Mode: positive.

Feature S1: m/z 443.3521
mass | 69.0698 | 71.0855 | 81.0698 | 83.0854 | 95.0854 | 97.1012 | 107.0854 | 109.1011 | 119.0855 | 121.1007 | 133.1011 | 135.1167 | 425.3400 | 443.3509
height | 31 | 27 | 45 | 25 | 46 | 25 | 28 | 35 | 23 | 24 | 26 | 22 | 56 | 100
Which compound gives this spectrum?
Assigned ions: 425.3400 C29H45O2+, 95.0854 C7H11+, 81.0698 C6H9+. Composition C29H47O3+; not identified further. Eluted at 487 s.

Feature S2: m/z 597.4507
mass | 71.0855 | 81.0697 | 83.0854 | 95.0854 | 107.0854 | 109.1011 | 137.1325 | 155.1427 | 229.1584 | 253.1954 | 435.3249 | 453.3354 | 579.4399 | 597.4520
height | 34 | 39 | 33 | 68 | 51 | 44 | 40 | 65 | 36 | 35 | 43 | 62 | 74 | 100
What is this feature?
Peaks explained: 579.4399 C38H59O4+, 155.1427 C10H19O+, 95.0854 C7H11+. Composition C38H61O5+; not identified further. Likely class: Prenol lipids. Eluted at 548 s.

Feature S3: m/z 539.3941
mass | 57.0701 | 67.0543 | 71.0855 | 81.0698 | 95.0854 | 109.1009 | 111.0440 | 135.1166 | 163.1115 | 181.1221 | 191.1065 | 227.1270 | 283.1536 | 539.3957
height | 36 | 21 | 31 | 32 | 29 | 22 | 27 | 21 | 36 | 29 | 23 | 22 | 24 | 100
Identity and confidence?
Main product ions: 163.1115 C11H15O+, 81.0698 C6H9+, 71.0855 C5H11+, 57.0701 C4H9+. Composition C31H55O7+; not identified further. Eluted at 500 s.

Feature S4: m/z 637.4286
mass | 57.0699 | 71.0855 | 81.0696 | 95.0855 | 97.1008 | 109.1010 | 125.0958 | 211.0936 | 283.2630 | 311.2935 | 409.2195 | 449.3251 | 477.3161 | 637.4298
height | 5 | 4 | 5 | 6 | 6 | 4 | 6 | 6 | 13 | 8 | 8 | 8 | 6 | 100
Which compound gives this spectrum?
Main product ions: 449.3251 C27H45O5+, 409.2195 C20H34NaO7+, 311.2935 C20H39O2+, 283.2630 C18H35O2+, 211.0936 C9H16NaO4+, 125.0958 C8H13O+. Ion C34H62NaO9+, likely [M+Na]+ of C34H62O9; structure open. Likely class: Fatty Acyls. Eluted at 519 s.

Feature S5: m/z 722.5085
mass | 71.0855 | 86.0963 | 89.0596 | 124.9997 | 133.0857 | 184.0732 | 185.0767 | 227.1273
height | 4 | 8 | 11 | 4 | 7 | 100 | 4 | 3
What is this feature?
The ion is best explained as C41H73NO7P+. Eluted at 424 s.

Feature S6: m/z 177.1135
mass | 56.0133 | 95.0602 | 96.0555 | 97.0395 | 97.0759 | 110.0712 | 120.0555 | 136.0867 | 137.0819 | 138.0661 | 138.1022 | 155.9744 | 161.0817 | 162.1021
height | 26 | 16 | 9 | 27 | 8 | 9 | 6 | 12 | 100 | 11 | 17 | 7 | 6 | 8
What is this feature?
Composition C9H13N4+; not identified further. This ion alone may not settle the call. Eluted at 694 s.

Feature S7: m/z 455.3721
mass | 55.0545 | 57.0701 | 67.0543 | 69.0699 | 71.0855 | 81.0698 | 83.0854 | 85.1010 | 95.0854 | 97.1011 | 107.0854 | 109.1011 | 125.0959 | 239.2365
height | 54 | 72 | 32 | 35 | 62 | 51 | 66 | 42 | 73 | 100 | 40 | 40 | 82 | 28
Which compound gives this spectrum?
Fragment formulas: 125.0959 C8H13O+, 97.1011 C7H13+, 95.0854 C7H11+. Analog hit: MG 24:1 | [M+H]+ | delta +13.9793 | +O -H2. That gives C27H50O5 ([M+H]+). Reads as CH2 oxidized to a carbonyl. The formula is firmer than the structure. Eluted at 516 s.

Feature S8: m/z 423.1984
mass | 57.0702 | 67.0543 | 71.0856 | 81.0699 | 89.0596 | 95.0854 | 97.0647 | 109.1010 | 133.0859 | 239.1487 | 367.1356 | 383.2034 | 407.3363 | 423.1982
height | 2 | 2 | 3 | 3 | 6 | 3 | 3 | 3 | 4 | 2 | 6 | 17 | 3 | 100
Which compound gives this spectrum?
Ion C20H32NaO8+, likely [M+Na]+ of C20H32O8; structure open. Likely class: Carboxylic acids and derivatives. This ion alone may not settle the call. Eluted at 417 s.

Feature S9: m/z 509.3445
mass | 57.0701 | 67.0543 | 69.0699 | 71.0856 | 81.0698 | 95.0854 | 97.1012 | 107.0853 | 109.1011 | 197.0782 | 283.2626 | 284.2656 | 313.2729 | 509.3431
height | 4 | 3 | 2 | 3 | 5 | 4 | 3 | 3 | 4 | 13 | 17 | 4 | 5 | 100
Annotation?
Assigned ions: 283.2626 C18H35O2+, 197.0782 C8H14NaO4+. Ion C27H50NaO7+, likely [M+Na]+ of C27H50O7; structure open. Eluted at 500 s.

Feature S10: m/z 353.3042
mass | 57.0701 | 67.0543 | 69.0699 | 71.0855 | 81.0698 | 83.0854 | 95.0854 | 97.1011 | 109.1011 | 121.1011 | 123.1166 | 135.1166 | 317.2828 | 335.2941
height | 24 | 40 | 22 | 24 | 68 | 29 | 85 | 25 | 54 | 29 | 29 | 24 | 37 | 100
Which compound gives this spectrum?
Fragment formulas: 335.2941 C22H39O2+, 317.2828 C22H37O+, 109.1011 C8H13+, 95.0854 C7H11+, 81.0698 C6H9+, 67.0543 C5H7+. Composition C22H41O3+; not identified further. Eluted at 426 s.

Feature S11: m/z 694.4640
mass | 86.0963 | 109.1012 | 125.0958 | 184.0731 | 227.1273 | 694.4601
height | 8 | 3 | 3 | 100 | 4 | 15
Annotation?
Composition C35H69NO10P+; not identified further. Eluted at 460 s.

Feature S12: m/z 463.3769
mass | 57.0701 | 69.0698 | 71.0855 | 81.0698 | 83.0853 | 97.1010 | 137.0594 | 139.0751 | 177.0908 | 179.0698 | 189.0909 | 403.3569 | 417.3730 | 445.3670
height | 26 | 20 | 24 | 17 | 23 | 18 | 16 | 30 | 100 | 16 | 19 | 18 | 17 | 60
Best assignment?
Fragments: 445.3670 C29H49O3+, 177.0908 C11H13O2+, 139.0751 C8H11O2+, 57.0701 C4H9+. Composition C29H51O4+; not identified further. Eluted at 521 s.

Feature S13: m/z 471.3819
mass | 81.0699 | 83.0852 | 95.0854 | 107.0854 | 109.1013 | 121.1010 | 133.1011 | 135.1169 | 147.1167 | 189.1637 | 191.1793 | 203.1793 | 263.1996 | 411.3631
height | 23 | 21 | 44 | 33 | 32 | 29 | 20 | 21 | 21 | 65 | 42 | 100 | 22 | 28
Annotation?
Peaks explained: 203.1793 C15H23+, 189.1637 C14H21+, 95.0854 C7H11+. Composition C31H51O3+; not identified further. Likely class: Prenol lipids. Eluted at 466 s.

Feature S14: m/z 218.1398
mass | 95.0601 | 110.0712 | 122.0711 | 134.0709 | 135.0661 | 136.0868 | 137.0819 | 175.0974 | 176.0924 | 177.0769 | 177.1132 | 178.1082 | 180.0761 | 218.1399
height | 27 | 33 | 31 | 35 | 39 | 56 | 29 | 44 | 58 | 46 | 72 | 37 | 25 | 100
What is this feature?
Peaks explained: 176.0924 C8H10N5+, 175.0974 C9H11N4+, 136.0868 C7H10N3+, 135.0661 C6H7N4+. Best ion formula, uncertain: C11H16N5+. Eluted at 637 s.

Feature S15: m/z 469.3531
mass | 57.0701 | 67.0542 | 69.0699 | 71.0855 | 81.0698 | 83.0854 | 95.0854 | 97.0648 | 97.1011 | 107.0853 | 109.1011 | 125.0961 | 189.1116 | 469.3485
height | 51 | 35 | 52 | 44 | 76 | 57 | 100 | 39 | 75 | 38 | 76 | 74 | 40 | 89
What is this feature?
No annotation. Eluted at 494 s.

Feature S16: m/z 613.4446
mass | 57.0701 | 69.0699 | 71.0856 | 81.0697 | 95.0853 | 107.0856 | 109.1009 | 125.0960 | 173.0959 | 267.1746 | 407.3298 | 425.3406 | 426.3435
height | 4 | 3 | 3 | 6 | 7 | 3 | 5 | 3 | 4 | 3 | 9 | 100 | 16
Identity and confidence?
Fragments: 425.3406 C29H45O2+, 407.3298 C29H43O+, 173.0959 C12H13O+, 109.1009 C8H13+, 95.0853 C7H11+, 81.0697 C6H9+. The ion is best explained as C38H61O6+. Eluted at 534 s.

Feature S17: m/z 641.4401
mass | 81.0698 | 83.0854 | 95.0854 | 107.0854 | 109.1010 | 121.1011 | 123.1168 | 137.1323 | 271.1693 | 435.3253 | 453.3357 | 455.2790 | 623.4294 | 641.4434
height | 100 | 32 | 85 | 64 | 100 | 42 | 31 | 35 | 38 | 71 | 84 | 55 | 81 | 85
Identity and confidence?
Assigned ions: 109.1010 C8H13+, 81.0698 C6H9+. Best ion formula, uncertain: C39H61O7+. Eluted at 467 s.

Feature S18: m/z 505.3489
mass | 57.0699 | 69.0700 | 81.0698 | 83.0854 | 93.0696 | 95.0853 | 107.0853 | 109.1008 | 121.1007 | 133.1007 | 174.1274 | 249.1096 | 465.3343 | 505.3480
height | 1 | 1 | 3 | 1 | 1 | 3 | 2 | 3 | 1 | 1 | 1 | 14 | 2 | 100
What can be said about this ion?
Fragments: 249.1096 C12H18NaO4+, 109.1008 C8H13+, 107.0853 C8H11+, 95.0853 C7H11+, 81.0698 C6H9+, 69.0700 C5H9+. Ion C28H50NaO6+, likely [M+Na]+ of C28H50O6; structure open. Eluted at 524 s.

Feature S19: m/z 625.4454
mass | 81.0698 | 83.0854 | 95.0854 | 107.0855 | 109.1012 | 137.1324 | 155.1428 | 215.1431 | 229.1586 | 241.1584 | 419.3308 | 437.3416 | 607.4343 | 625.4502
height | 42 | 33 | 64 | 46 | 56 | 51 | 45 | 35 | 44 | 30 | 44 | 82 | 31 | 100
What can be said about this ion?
Unassigned. Eluted at 481 s.

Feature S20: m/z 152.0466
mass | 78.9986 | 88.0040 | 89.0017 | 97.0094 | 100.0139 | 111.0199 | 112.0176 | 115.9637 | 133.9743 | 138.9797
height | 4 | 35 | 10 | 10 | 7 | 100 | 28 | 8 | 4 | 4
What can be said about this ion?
Not annotated. Eluted at 468 s.

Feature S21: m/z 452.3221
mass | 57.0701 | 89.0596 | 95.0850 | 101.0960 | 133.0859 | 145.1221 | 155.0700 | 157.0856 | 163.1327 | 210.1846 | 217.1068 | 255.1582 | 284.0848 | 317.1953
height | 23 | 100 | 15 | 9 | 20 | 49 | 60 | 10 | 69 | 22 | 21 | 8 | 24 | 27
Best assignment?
Main product ions: 163.1327 C8H19O3+, 89.0596 C4H9O2+. Composition C22H46NO8+; not identified further. Eluted at 584 s.

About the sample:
Source given for the study: built environment
Instrument: Q Exactive
Sample: material: metal surface swab; method: C18 positive ESI Q Exactive Plus; surface location: water_fountain; extract: 50% ethanol; setting: research building
Study: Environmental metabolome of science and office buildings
Keywords: built environment
